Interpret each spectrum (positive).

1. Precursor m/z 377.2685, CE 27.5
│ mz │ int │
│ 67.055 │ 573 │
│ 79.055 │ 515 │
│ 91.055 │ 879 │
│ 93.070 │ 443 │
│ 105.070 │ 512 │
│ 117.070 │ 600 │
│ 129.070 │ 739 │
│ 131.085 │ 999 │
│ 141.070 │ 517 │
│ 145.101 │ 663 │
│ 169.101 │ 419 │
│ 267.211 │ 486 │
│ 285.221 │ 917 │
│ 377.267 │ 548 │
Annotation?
Composition C23H37O4+; not identified further.
Peaks: m/z 67.055 C5H7+; m/z 79.055 C6H7+; m/z 91.055 C7H7+; m/z 93.070 C7H9+; m/z 105.070 C8H9+; m/z 117.070 C9H9+; m/z 129.070 C10H9+; m/z 131.085 C10H11+; m/z 141.070 C11H9+; m/z 145.101 C11H13+; m/z 169.101 C13H13+; m/z 267.211 C20H27+ (C3H10O4 lost); m/z 285.221 C20H29O+ (C3H8O3 lost); m/z 377.267 C23H37O4+ (precursor)

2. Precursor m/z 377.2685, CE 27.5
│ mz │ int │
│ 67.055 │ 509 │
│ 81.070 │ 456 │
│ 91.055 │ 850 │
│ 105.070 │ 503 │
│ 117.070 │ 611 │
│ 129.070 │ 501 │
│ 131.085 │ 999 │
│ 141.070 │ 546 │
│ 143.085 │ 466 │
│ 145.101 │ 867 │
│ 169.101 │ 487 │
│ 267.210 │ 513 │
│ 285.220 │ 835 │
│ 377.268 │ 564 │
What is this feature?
Composition C23H37O4+; not identified further.
Peaks: m/z 67.055 C5H7+; m/z 81.070 C6H9+; m/z 91.055 C7H7+; m/z 105.070 C8H9+; m/z 117.070 C9H9+; m/z 129.070 C10H9+; m/z 131.085 C10H11+; m/z 141.070 C11H9+; m/z 143.085 C11H11+; m/z 145.101 C11H13+; m/z 169.101 C13H13+; m/z 267.210 C20H27+ (C3H10O4 lost); m/z 377.268 C23H37O4+ (precursor)

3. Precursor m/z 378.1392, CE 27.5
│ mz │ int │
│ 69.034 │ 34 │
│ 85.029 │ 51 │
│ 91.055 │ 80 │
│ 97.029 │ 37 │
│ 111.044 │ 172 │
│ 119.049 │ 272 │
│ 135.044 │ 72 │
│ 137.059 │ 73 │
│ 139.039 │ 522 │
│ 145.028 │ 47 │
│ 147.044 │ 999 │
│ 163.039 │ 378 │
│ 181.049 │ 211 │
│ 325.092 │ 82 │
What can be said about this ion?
Ion C15H24NO10+, likely [M+NH4]+ of C15H20O10; structure open.
Candidates for C15H20O10 [M+NH4]+, with the chance of each: O=C(CC(O)c1ccc(O)c(O)c1)OC1OC(CO)C(O)C(O)C1O (in silico) 8%; O=C(O)CC(OC1OC(CO)C(O)C(O)C1O)c1ccc(O)c(O)c1 (in silico) 3%; not listed 89%
Peaks: m/z 85.029 C4H5O2+; m/z 91.055 C7H7+; m/z 111.044 C6H7O2+; m/z 119.049 C8H7O+; m/z 135.044 C8H7O2+; m/z 137.059 C8H9O2+; m/z 139.039 C7H7O3+; m/z 145.028 C9H5O2+; m/z 147.044 C9H7O2+; m/z 163.039 C9H7O3+; m/z 181.049 C9H9O4+ (C6H15NO6 lost); m/z 325.092 C15H17O8+ (2 H2O + NH3 lost)

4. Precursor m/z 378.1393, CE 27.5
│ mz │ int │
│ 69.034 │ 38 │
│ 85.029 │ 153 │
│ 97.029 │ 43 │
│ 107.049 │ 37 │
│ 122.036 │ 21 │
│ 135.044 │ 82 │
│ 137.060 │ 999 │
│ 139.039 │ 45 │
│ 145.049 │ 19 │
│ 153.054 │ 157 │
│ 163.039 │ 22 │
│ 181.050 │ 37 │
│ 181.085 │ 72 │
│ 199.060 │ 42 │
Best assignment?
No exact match. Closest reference: 2-Hydroxy-4-(2-hydroxyethyl)phenyl-beta-D-glucopyranoside, OCCc1ccc(OC2OC(CO)C(O)C(O)C2O)c(O)c1 ([M+NH4]+ 334.1496), shifted by +43.9898 (+CO2). 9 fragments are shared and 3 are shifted. So [M+NH4]+ of C15H20O10. The formula is firmer than the structure. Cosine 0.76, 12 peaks.
Peaks: m/z 69.034 C4H5O+; m/z 85.029 C4H5O2+; m/z 97.029 C5H5O2+; m/z 135.044 C8H7O2+; m/z 137.060 C8H9O2+; m/z 145.049 C6H9O4+; m/z 163.039 C9H7O3+; m/z 181.050 C9H9O4+ (C6H15NO6 lost); m/z 199.060 C9H11O5+ (C6H13NO5 lost)

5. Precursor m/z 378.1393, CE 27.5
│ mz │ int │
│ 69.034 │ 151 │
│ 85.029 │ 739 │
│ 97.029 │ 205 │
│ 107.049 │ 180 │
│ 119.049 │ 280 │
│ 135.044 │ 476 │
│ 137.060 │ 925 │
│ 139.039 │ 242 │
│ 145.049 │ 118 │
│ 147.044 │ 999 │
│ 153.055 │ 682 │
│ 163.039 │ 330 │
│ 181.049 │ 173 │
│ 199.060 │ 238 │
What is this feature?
Ion C15H24NO10+, likely [M+NH4]+ of C15H20O10; structure open.
Peaks: m/z 69.034 C4H5O+; m/z 85.029 C4H5O2+; m/z 97.029 C5H5O2+; m/z 107.049 C7H7O+; m/z 119.049 C8H7O+; m/z 135.044 C8H7O2+; m/z 137.060 C8H9O2+; m/z 139.039 C7H7O3+; m/z 145.049 C6H9O4+; m/z 147.044 C9H7O2+; m/z 153.055 C8H9O3+; m/z 163.039 C9H7O3+; m/z 181.049 C9H9O4+ (C6H15NO6 lost); m/z 199.060 C9H11O5+ (C6H13NO5 lost)

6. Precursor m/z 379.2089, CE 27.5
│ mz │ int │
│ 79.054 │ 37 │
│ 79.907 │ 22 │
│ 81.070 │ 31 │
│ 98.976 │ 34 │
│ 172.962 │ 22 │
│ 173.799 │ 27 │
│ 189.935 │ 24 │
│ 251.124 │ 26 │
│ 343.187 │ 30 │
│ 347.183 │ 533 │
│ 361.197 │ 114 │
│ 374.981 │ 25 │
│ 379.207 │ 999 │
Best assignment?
Ion C19H32NaO6+, likely [M+Na]+ of C19H32O6; structure open.
Peaks: m/z 79.054 C6H7+; m/z 81.070 C6H9+; m/z 347.183 C18H28NaO5+ (CH4O lost); m/z 379.207 C19H32NaO6+ (precursor)

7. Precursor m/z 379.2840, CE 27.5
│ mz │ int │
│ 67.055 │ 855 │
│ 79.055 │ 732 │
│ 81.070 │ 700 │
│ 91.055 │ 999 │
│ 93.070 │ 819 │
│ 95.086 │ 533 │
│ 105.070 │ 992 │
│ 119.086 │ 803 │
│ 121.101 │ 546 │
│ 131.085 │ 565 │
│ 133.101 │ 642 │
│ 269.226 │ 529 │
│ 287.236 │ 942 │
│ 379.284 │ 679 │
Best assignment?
Composition C23H39O4+; not identified further. Likely class: Glycerolipids.
Peaks: m/z 67.055 C5H7+; m/z 79.055 C6H7+; m/z 81.070 C6H9+; m/z 91.055 C7H7+; m/z 93.070 C7H9+; m/z 95.086 C7H11+; m/z 105.070 C8H9+; m/z 119.086 C9H11+; m/z 121.101 C9H13+; m/z 131.085 C10H11+; m/z 133.101 C10H13+; m/z 269.226 C20H29+ (C3H10O4 lost); m/z 287.236 C20H31O+ (C3H8O3 lost); m/z 379.284 C23H39O4+ (precursor)

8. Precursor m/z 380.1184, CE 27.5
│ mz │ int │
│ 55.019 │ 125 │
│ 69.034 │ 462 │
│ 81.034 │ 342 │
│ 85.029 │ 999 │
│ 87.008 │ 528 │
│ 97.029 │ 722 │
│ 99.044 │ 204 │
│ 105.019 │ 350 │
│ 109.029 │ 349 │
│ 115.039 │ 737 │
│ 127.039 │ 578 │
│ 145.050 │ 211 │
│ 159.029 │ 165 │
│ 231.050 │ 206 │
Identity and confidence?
Ion C14H22NO11+, likely [M+NH4]+ of C14H18O11; structure open.
Candidates for C14H18O11 [M+NH4]+, with the chance of each: O=C(O)CC(=O)OCC1OC(OCC2=CC(=O)OC2)C(O)C(O)C1O (in silico) 9%; O=C(O)CC(=O)OCC1OC(OCC2=CCOC2=O)C(O)C(O)C1O (in silico) 3%; CC1=C(OC2OC(COC(=O)CC(=O)O)C(O)C(O)C2O)C(=O)CO1 (in silico) 3%; CC1=C(OC2OC(COC(=O)CC(=O)O)C(O)C(O)C2O)COC1=O (in silico) 3%; not listed 82%
Peaks: m/z 55.019 C3H3O+; m/z 69.034 C4H5O+; m/z 81.034 C5H5O+; m/z 85.029 C4H5O2+; m/z 87.008 C3H3O3+; m/z 97.029 C5H5O2+; m/z 99.044 C5H7O2+; m/z 105.019 C3H5O4+; m/z 109.029 C6H5O2+; m/z 115.039 C5H7O3+; m/z 127.039 C6H7O3+; m/z 145.050 C6H9O4+; m/z 159.029 C6H7O5+; m/z 231.050 C9H11O7+ (C5H11NO4 lost)

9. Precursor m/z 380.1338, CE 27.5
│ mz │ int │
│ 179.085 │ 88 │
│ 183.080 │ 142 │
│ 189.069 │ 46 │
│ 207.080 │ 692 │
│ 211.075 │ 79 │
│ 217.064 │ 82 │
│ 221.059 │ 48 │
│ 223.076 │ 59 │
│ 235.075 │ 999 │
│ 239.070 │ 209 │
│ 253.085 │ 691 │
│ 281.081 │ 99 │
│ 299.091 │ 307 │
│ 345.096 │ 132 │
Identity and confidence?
Ion C18H22NO8+, likely [M+NH4]+ of C18H18O8; structure open.
Peaks: m/z 179.085 C14H11+; m/z 183.080 C13H11O+ (C5H11NO7 lost); m/z 189.069 C15H9+ (C3H13NO8 lost); m/z 207.080 C15H11O+ (C3H11NO7 lost); m/z 211.075 C14H11O2+ (C4H11NO6 lost); m/z 217.064 C16H9O+ (C2H13NO7 lost); m/z 223.076 C15H11O2+ (C3H11NO6 lost); m/z 235.075 C16H11O2+ (C2H11NO6 lost); m/z 239.070 C15H11O3+ (C3H11NO5 lost); m/z 253.085 C16H13O3+ (C2H9NO5 lost); m/z 281.081 C17H13O4+ (CH9NO4 lost); m/z 299.091 C17H15O5+ (CH7NO3 lost); m/z 345.096 C18H17O7+ (H2O + NH3 lost)

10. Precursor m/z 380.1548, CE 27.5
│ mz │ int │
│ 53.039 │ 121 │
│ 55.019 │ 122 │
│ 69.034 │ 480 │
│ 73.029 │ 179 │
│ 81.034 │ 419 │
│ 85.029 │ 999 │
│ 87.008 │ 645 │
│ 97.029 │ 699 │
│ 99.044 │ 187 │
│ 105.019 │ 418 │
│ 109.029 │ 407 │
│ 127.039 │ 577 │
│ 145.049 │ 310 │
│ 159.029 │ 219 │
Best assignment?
Ion C15H26NO10+, likely [M+NH4]+ of C15H22O10; structure open.
Peaks: m/z 53.039 C4H5+; m/z 55.019 C3H3O+; m/z 69.034 C4H5O+; m/z 73.029 C3H5O2+; m/z 81.034 C5H5O+; m/z 85.029 C4H5O2+; m/z 87.008 C3H3O3+; m/z 97.029 C5H5O2+; m/z 99.044 C5H7O2+; m/z 105.019 C3H5O4+; m/z 109.029 C6H5O2+; m/z 127.039 C6H7O3+; m/z 145.049 C6H9O4+; m/z 159.029 C6H7O5+

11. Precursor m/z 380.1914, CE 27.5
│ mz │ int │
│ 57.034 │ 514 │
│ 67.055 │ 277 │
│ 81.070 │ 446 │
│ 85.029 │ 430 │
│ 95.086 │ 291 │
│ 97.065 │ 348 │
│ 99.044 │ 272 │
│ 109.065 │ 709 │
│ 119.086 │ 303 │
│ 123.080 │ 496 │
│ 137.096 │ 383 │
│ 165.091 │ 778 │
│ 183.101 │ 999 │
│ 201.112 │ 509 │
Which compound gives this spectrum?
Composition C16H30NO9+; not identified further.
Peaks: m/z 57.034 C3H5O+; m/z 67.055 C5H7+; m/z 81.070 C6H9+; m/z 85.029 C4H5O2+; m/z 95.086 C7H11+; m/z 97.065 C6H9O+; m/z 99.044 C5H7O2+; m/z 109.065 C7H9O+; m/z 119.086 C9H11+; m/z 123.080 C8H11O+; m/z 137.096 C9H13O+; m/z 165.091 C10H13O2+; m/z 183.101 C10H15O3+ (C6H15NO6 lost); m/z 201.112 C10H17O4+ (C6H13NO5 lost)

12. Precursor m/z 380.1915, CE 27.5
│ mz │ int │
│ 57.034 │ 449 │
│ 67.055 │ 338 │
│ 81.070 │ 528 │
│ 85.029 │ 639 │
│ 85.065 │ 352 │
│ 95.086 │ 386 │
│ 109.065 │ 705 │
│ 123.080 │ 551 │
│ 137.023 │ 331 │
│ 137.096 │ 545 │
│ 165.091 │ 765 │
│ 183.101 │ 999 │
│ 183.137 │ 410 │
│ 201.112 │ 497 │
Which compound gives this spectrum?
Composition C16H30NO9+; not identified further.
Peaks: m/z 57.034 C3H5O+; m/z 67.055 C5H7+; m/z 81.070 C6H9+; m/z 85.029 C4H5O2+; m/z 85.065 C5H9O+; m/z 95.086 C7H11+; m/z 109.065 C7H9O+; m/z 123.080 C8H11O+; m/z 137.023 C7H5O3+; m/z 137.096 C9H13O+; m/z 165.091 C10H13O2+; m/z 183.101 C10H15O3+ (C6H15NO6 lost); m/z 183.137 C11H19O2+ (C5H11NO7 lost); m/z 201.112 C10H17O4+ (C6H13NO5 lost)

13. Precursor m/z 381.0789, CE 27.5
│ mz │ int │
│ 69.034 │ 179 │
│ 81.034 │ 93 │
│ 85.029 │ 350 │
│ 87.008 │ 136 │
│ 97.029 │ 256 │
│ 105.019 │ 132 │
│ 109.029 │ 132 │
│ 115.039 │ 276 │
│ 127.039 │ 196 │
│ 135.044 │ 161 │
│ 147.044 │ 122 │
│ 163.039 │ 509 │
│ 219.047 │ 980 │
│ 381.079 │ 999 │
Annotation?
Ion C15H18NaO10+, likely [M+Na]+ of C15H18O10; structure open.
Peaks: m/z 69.034 C4H5O+; m/z 81.034 C5H5O+; m/z 85.029 C4H5O2+; m/z 87.008 C3H3O3+; m/z 97.029 C5H5O2+; m/z 105.019 C3H5O4+; m/z 109.029 C6H5O2+; m/z 115.039 C5H7O3+; m/z 127.039 C6H7O3+; m/z 135.044 C8H7O2+; m/z 147.044 C9H7O2+; m/z 163.039 C9H7O3+; m/z 219.047 C6H12NaO7+ (C9H6O3 lost); m/z 381.079 C15H18NaO10+ (precursor)

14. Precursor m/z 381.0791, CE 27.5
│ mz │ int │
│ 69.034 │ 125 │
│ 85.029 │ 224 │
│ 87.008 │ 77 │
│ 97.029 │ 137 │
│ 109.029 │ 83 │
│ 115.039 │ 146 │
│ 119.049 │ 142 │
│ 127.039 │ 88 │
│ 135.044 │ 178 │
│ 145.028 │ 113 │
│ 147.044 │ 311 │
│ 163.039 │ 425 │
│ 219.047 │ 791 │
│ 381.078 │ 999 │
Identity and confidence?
Ion C15H18NaO10+, likely [M+Na]+ of C15H18O10; structure open.
Peaks: m/z 69.034 C4H5O+; m/z 85.029 C4H5O2+; m/z 87.008 C3H3O3+; m/z 97.029 C5H5O2+; m/z 109.029 C6H5O2+; m/z 115.039 C5H7O3+; m/z 119.049 C8H7O+; m/z 127.039 C6H7O3+; m/z 135.044 C8H7O2+; m/z 145.028 C9H5O2+; m/z 147.044 C9H7O2+; m/z 163.039 C9H7O3+; m/z 219.047 C6H12NaO7+ (C9H6O3 lost); m/z 381.078 C15H18NaO10+ (precursor)

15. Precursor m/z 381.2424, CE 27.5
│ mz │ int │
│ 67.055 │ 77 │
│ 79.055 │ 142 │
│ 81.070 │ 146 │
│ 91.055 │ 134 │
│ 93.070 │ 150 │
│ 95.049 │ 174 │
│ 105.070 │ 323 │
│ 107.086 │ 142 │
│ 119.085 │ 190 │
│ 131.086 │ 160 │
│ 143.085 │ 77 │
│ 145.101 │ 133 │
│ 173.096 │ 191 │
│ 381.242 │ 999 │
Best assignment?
Composition C25H33O3+; not identified further.
Peaks: m/z 67.055 C5H7+; m/z 79.055 C6H7+; m/z 81.070 C6H9+; m/z 91.055 C7H7+; m/z 93.070 C7H9+; m/z 95.049 C6H7O+; m/z 105.070 C8H9+; m/z 107.086 C8H11+; m/z 119.085 C9H11+; m/z 131.086 C10H11+; m/z 143.085 C11H11+; m/z 145.101 C11H13+; m/z 173.096 C12H13O+; m/z 381.242 C25H33O3+ (precursor)

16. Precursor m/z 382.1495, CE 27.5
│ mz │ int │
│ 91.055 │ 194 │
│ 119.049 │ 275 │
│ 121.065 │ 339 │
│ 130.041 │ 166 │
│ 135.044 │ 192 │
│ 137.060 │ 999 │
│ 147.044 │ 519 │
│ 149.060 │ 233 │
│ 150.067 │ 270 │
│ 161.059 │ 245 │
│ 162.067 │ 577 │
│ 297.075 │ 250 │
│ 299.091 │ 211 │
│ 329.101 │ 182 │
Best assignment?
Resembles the [M+NH4]+ spectrum of methyl 4-[1,3-dihydroxy-1-(4-hydroxy-3-methoxyphenyl)propan-2-yl]oxy-3-methoxybenzoate (COC(=O)c1ccc(OC(CO)C(O)c2ccc(O)c(OC)c2)c(OC)c1, m/z 396.1653); the precursor differs by -CH2. (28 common, 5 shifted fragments) Likely C18H20O8, observed as [M+NH4]+. Probably one CH2 fewer (demethylated form or lower homolog); the site is not known. The link is tentative.
Peaks: m/z 91.055 C7H7+; m/z 119.049 C8H7O+; m/z 121.065 C8H9O+; m/z 130.041 C9H6O+•; m/z 135.044 C8H7O2+; m/z 137.060 C8H9O2+; m/z 147.044 C9H7O2+; m/z 149.060 C9H9O2+; m/z 150.067 C9H10O2+•; m/z 161.059 C10H9O2+; m/z 162.067 C10H10O2+•; m/z 297.075 C17H13O5+ (CH11NO3 lost); m/z 299.091 C17H15O5+ (CH9NO3 lost); m/z 329.101 C18H17O6+ (2 H2O + NH3 lost)

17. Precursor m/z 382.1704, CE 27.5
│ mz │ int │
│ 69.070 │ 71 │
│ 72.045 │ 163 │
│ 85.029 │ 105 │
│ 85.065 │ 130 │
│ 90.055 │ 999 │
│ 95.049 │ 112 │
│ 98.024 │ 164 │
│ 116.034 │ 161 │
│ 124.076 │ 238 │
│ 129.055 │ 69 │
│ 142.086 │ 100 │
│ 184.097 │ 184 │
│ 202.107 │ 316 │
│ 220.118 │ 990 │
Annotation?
Composition C15H28NO10+; not identified further. Likely class: Fatty Acyls.
Peaks: m/z 69.070 C5H9+; m/z 72.045 C3H6NO+; m/z 85.029 C4H5O2+; m/z 85.065 C5H9O+; m/z 90.055 C3H8NO2+; m/z 95.049 C6H7O+; m/z 98.024 C4H4NO2+; m/z 116.034 C4H6NO3+; m/z 124.076 C7H10NO+; m/z 129.055 C6H9O3+; m/z 142.086 C7H12NO2+; m/z 184.097 C9H14NO3+ (C6H14O7 lost); m/z 202.107 C9H16NO4+ (C6H12O6 lost); m/z 220.118 C9H18NO5+ (C6H10O5 lost)

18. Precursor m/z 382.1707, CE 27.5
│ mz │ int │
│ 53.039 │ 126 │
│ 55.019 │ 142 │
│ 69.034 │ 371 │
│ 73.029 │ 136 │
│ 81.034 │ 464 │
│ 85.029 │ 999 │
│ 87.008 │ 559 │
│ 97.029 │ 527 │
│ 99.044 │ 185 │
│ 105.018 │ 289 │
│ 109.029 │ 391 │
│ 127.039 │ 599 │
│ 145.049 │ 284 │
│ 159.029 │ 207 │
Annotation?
Ion C15H28NO10+, likely [M+NH4]+ of C15H24O10; structure open.
Candidates for C15H24O10 [M+NH4]+, with the chance of each: CCCCCC(=O)OC1OC(COC(=O)CC(=O)O)C(O)C(O)C1O (in silico) 20%; not listed 80%
Peaks: m/z 53.039 C4H5+; m/z 55.019 C3H3O+; m/z 69.034 C4H5O+; m/z 73.029 C3H5O2+; m/z 81.034 C5H5O+; m/z 85.029 C4H5O2+; m/z 87.008 C3H3O3+; m/z 97.029 C5H5O2+; m/z 99.044 C5H7O2+; m/z 105.018 C3H5O4+; m/z 109.029 C6H5O2+; m/z 127.039 C6H7O3+; m/z 145.049 C6H9O4+; m/z 159.029 C6H7O5+

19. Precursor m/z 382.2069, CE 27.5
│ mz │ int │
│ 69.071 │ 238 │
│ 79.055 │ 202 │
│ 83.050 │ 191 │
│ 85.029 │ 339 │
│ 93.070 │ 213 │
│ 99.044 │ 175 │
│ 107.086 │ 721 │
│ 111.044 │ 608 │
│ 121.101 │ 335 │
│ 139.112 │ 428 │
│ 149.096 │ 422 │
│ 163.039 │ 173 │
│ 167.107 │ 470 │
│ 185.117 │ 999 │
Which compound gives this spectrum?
Ion C16H32NO9+, likely [M+NH4]+ of C16H28O9; structure open.
Peaks: m/z 69.071 C5H9+; m/z 79.055 C6H7+; m/z 83.050 C5H7O+; m/z 85.029 C4H5O2+; m/z 93.070 C7H9+; m/z 99.044 C5H7O2+; m/z 107.086 C8H11+; m/z 111.044 C6H7O2+; m/z 121.101 C9H13+; m/z 139.112 C9H15O+; m/z 149.096 C10H13O+; m/z 163.039 C9H7O3+; m/z 167.107 C10H15O2+; m/z 185.117 C10H17O3+ (C6H15NO6 lost)

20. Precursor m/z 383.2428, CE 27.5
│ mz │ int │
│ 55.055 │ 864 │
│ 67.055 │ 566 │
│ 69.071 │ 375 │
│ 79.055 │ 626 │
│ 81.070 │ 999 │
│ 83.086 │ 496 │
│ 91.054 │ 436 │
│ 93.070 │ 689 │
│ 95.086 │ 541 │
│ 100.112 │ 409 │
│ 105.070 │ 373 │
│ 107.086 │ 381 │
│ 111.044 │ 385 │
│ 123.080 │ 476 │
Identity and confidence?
Composition C21H35O6+; not identified further.
Peaks: m/z 55.055 C4H7+; m/z 67.055 C5H7+; m/z 69.071 C5H9+; m/z 79.055 C6H7+; m/z 81.070 C6H9+; m/z 83.086 C6H11+; m/z 91.054 C7H7+; m/z 93.070 C7H9+; m/z 95.086 C7H11+; m/z 105.070 C8H9+; m/z 107.086 C8H11+; m/z 111.044 C6H7O2+; m/z 123.080 C8H11O+

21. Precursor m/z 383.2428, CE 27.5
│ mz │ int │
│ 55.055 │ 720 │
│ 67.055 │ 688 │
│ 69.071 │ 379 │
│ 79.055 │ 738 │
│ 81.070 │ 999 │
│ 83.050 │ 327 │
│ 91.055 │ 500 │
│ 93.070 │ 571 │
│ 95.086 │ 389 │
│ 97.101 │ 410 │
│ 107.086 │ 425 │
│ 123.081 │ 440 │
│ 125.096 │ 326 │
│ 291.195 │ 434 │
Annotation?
Composition C21H35O6+; not identified further.
Peaks: m/z 55.055 C4H7+; m/z 67.055 C5H7+; m/z 69.071 C5H9+; m/z 79.055 C6H7+; m/z 81.070 C6H9+; m/z 83.050 C5H7O+; m/z 91.055 C7H7+; m/z 93.070 C7H9+; m/z 95.086 C7H11+; m/z 97.101 C7H13+; m/z 107.086 C8H11+; m/z 123.081 C8H11O+; m/z 125.096 C8H13O+; m/z 291.195 C18H27O3+ (C3H8O3 lost)

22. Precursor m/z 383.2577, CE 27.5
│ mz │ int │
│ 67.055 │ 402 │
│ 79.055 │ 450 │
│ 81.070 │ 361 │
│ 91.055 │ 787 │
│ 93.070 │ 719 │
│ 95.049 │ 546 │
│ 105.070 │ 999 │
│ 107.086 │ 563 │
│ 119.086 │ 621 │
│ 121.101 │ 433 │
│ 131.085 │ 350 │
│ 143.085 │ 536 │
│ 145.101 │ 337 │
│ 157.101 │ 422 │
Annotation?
Composition C25H35O3+; not identified further.
Peaks: m/z 67.055 C5H7+; m/z 79.055 C6H7+; m/z 81.070 C6H9+; m/z 91.055 C7H7+; m/z 93.070 C7H9+; m/z 95.049 C6H7O+; m/z 105.070 C8H9+; m/z 107.086 C8H11+; m/z 119.086 C9H11+; m/z 121.101 C9H13+; m/z 131.085 C10H11+; m/z 143.085 C11H11+; m/z 145.101 C11H13+; m/z 157.101 C12H13+

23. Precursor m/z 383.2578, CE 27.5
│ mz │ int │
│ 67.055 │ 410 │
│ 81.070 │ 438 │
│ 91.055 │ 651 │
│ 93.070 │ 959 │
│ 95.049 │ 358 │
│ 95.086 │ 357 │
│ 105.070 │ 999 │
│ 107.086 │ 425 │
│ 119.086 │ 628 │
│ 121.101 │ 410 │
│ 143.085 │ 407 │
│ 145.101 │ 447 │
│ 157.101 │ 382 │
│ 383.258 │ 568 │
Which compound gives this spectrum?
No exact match. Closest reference: 5-[2-(furan-3-yl)ethyl]-8-hydroxy-5,6,8a-trimethyl-3,4,4a,6,7,8-hexahydronaphthalene-1-carboxylic acid, CC1CC(O)C2(C)C(C(=O)O)=CCCC2C1(C)CCc1ccoc1 ([M+H-H2O]+ 315.1955), shifted by +68.0626 (+C5H8). (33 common, 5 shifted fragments) That gives C25H35O3+. The link is tentative.
Peaks: m/z 67.055 C5H7+; m/z 81.070 C6H9+; m/z 91.055 C7H7+; m/z 93.070 C7H9+; m/z 95.049 C6H7O+; m/z 95.086 C7H11+; m/z 105.070 C8H9+; m/z 107.086 C8H11+; m/z 119.086 C9H11+; m/z 121.101 C9H13+; m/z 143.085 C11H11+; m/z 145.101 C11H13+; m/z 157.101 C12H13+; m/z 383.258 C25H35O3+ (precursor)

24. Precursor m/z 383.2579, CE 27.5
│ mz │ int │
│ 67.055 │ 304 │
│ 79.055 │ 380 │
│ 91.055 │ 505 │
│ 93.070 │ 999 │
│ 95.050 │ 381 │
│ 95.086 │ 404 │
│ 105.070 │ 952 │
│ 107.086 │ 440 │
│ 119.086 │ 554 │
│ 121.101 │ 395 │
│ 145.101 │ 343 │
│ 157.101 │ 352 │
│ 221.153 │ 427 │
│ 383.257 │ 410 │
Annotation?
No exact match. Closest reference: 5-[2-(furan-3-yl)ethyl]-8-hydroxy-5,6,8a-trimethyl-3,4,4a,6,7,8-hexahydronaphthalene-1-carboxylic acid, CC1CC(O)C2(C)C(C(=O)O)=CCCC2C1(C)CCc1ccoc1 ([M+H-H2O]+ 315.1955), shifted by +68.0626 (+C5H8). 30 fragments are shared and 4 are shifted. Ion formula C25H35O3+. Treat the relationship as a lead only.
Peaks: m/z 67.055 C5H7+; m/z 79.055 C6H7+; m/z 91.055 C7H7+; m/z 93.070 C7H9+; m/z 95.050 C6H7O+; m/z 95.086 C7H11+; m/z 105.070 C8H9+; m/z 107.086 C8H11+; m/z 119.086 C9H11+; m/z 121.101 C9H13+; m/z 145.101 C11H13+; m/z 157.101 C12H13+; m/z 383.257 C25H35O3+ (precursor)

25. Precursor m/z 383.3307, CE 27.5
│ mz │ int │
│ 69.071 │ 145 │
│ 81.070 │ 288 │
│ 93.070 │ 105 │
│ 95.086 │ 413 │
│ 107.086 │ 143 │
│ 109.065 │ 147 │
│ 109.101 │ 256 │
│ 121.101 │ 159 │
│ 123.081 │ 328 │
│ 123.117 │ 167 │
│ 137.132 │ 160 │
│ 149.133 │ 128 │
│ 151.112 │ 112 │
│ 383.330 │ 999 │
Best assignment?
Composition C27H43O+; not identified further.
Candidates for C27H42O [M+H]+, with the chance of each: CC(C)CCCC(C)C1CCC2C3=CC=C4CC(=O)CCC4(C)C3CCC21C 14%; 3,5-cholestadien-7-one, CC(C)CCCC(C)C1CCC2C3C(=O)C=C4C=CCCC4(C)C3CCC12C 7%; not listed 79%
Peaks: m/z 69.071 C5H9+; m/z 81.070 C6H9+; m/z 93.070 C7H9+; m/z 95.086 C7H11+; m/z 107.086 C8H11+; m/z 109.065 C7H9O+; m/z 109.101 C8H13+; m/z 121.101 C9H13+; m/z 123.081 C8H11O+; m/z 123.117 C9H15+; m/z 137.132 C10H17+; m/z 149.133 C11H17+; m/z 151.112 C10H15O+; m/z 383.330 C27H43O+ (precursor)

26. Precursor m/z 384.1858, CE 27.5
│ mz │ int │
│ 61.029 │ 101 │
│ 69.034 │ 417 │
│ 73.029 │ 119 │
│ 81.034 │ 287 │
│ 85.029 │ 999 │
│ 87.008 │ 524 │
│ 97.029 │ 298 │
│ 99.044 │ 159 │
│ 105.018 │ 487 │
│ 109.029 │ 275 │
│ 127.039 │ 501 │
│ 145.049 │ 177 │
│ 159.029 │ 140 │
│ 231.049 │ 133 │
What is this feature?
Ion C15H30NO10+, likely [M+NH4]+ of C15H26O10; structure open.
Candidates for C15H26O10 [M+NH4]+, with the chance of each: CCCCOCCOC1OC(COC(=O)CC(=O)O)C(O)C(O)C1O (in silico) 19%; not listed 81%
Peaks: m/z 61.029 C2H5O2+; m/z 69.034 C4H5O+; m/z 73.029 C3H5O2+; m/z 81.034 C5H5O+; m/z 85.029 C4H5O2+; m/z 87.008 C3H3O3+; m/z 97.029 C5H5O2+; m/z 99.044 C5H7O2+; m/z 105.018 C3H5O4+; m/z 109.029 C6H5O2+; m/z 127.039 C6H7O3+; m/z 145.049 C6H9O4+; m/z 159.029 C6H7O5+

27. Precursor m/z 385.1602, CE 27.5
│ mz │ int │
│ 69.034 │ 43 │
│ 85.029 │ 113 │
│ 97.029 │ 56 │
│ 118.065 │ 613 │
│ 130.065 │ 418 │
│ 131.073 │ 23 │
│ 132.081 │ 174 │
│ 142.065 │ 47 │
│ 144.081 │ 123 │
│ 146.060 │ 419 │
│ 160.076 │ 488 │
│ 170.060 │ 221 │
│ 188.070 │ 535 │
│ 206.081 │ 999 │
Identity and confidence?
Ion C17H25N2O8+, likely [M+NH4]+ of C17H21NO8; structure open. Likely class: Indoles and derivatives.
Candidates for C17H21NO8 [M+NH4]+, with the chance of each: O=C(O)C(Cc1c[nH]c2ccccc12)OC1OC(CO)C(O)C(O)C1O (in silico) 12%; not listed 88%
Peaks: m/z 69.034 C4H5O+; m/z 85.029 C4H5O2+; m/z 97.029 C5H5O2+; m/z 118.065 C8H8N+; m/z 130.065 C9H8N+; m/z 132.081 C9H10N+; m/z 142.065 C10H8N+; m/z 144.081 C10H10N+; m/z 146.060 C9H8NO+; m/z 160.076 C10H10NO+; m/z 170.060 C11H8NO+; m/z 188.070 C11H10NO2+ (C6H15NO6 lost); m/z 206.081 C11H12NO3+ (C6H13NO5 lost)

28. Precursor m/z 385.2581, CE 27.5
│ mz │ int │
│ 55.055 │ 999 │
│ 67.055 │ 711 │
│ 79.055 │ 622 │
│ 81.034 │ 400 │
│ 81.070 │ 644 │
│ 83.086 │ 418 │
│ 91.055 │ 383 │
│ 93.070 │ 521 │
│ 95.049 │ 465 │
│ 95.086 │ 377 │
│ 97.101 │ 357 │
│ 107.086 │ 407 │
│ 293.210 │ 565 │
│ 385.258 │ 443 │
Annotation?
Composition C21H37O6+; not identified further.
Peaks: m/z 55.055 C4H7+; m/z 67.055 C5H7+; m/z 79.055 C6H7+; m/z 81.034 C5H5O+; m/z 81.070 C6H9+; m/z 83.086 C6H11+; m/z 91.055 C7H7+; m/z 93.070 C7H9+; m/z 95.049 C6H7O+; m/z 95.086 C7H11+; m/z 97.101 C7H13+; m/z 107.086 C8H11+; m/z 293.210 C18H29O3+ (C3H8O3 lost); m/z 385.258 C21H37O6+ (precursor)

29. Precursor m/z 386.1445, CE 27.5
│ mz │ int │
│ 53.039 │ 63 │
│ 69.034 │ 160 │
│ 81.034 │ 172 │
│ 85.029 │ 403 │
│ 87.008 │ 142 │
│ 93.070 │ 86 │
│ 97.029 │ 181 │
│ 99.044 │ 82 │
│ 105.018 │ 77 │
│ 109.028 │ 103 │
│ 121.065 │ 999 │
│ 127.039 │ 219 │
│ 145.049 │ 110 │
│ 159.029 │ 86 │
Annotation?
Ion C17H24NO9+, likely [M+NH4]+ of C17H20O9; structure open.
Candidates for C17H20O9 [M+NH4]+, with the chance of each: C=Cc1ccc(OC2OC(COC(=O)CC(=O)O)C(O)C(O)C2O)cc1 (in silico) 22%; not listed 78%
Peaks: m/z 53.039 C4H5+; m/z 69.034 C4H5O+; m/z 81.034 C5H5O+; m/z 85.029 C4H5O2+; m/z 87.008 C3H3O3+; m/z 93.070 C7H9+; m/z 97.029 C5H5O2+; m/z 99.044 C5H7O2+; m/z 105.018 C3H5O4+; m/z 109.028 C6H5O2+; m/z 121.065 C8H9O+; m/z 127.039 C6H7O3+; m/z 145.049 C6H9O4+; m/z 159.029 C6H7O5+

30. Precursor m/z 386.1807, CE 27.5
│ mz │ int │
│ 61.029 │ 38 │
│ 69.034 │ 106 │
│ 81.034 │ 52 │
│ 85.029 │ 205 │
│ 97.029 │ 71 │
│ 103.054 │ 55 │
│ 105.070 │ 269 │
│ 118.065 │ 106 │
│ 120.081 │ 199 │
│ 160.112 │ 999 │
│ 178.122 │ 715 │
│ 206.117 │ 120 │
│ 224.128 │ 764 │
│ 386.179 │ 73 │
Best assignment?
Ion C18H28NO8+, likely [M+H]+ of C18H27NO8; structure open. Likely class: Carboxylic acids and derivatives.
Candidates for C18H27NO8 [M+H]+, with the chance of each: CC(CNC(Cc1ccccc1)C(=O)O)OC1OC(CO)C(O)C(O)C1O (in silico) 21%; not listed 79%
Peaks: m/z 69.034 C4H5O+; m/z 81.034 C5H5O+; m/z 85.029 C4H5O2+; m/z 97.029 C5H5O2+; m/z 103.054 C8H7+; m/z 105.070 C8H9+; m/z 118.065 C8H8N+; m/z 120.081 C8H10N+; m/z 160.112 C11H14N+; m/z 178.122 C11H16NO+; m/z 206.117 C12H16NO2+ (C6H12O6 lost); m/z 224.128 C12H18NO3+ (C6H10O5 lost); m/z 386.179 C18H28NO8+ (precursor)

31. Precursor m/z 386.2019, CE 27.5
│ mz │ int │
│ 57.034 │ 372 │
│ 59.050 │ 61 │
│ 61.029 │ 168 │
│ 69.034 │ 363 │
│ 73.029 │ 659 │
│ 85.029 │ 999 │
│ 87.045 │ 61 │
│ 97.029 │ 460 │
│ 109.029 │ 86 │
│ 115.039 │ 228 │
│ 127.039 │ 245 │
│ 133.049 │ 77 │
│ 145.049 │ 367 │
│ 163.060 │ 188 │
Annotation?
Ion C15H32NO10+, likely [M+NH4]+ of C15H28O10; structure open.
Peaks: m/z 57.034 C3H5O+; m/z 59.050 C3H7O+; m/z 61.029 C2H5O2+; m/z 69.034 C4H5O+; m/z 73.029 C3H5O2+; m/z 85.029 C4H5O2+; m/z 87.045 C4H7O2+; m/z 97.029 C5H5O2+; m/z 109.029 C6H5O2+; m/z 115.039 C5H7O3+; m/z 127.039 C6H7O3+; m/z 133.049 C5H9O4+; m/z 145.049 C6H9O4+; m/z 163.060 C6H11O5+

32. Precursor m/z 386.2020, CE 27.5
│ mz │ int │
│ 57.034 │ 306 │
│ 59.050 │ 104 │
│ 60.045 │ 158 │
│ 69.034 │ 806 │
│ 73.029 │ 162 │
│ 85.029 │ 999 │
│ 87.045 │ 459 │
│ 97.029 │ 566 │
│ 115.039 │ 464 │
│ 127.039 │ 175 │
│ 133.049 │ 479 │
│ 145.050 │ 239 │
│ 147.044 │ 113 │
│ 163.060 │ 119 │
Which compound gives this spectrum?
Ion C15H32NO10+, likely [M+NH4]+ of C15H28O10; structure open.
Peaks: m/z 57.034 C3H5O+; m/z 59.050 C3H7O+; m/z 69.034 C4H5O+; m/z 73.029 C3H5O2+; m/z 85.029 C4H5O2+; m/z 87.045 C4H7O2+; m/z 97.029 C5H5O2+; m/z 115.039 C5H7O3+; m/z 127.039 C6H7O3+; m/z 133.049 C5H9O4+; m/z 145.050 C6H9O4+; m/z 147.044 C9H7O2+; m/z 163.060 C6H11O5+

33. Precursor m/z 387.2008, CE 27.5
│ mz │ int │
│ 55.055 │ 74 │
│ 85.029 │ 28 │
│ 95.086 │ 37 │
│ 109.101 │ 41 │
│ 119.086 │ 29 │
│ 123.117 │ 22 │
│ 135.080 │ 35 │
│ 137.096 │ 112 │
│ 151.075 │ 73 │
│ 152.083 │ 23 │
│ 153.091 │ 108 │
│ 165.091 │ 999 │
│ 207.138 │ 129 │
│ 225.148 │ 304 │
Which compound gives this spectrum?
Ion C19H31O8+, likely [M+H]+ of C19H30O8; structure open.
Peaks: m/z 55.055 C4H7+; m/z 109.101 C8H13+; m/z 137.096 C9H13O+; m/z 151.075 C9H11O2+; m/z 153.091 C9H13O2+; m/z 165.091 C10H13O2+; m/z 207.138 C13H19O2+ (C6H12O6 lost); m/z 225.148 C13H21O3+ (C6H10O5 lost)

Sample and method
Study organism: Alsophila spinulosa
MS platform: Q Exactive
Dataset: Reference metabolome of Alsophila spinulosa, several tissues, redundant spectra removed
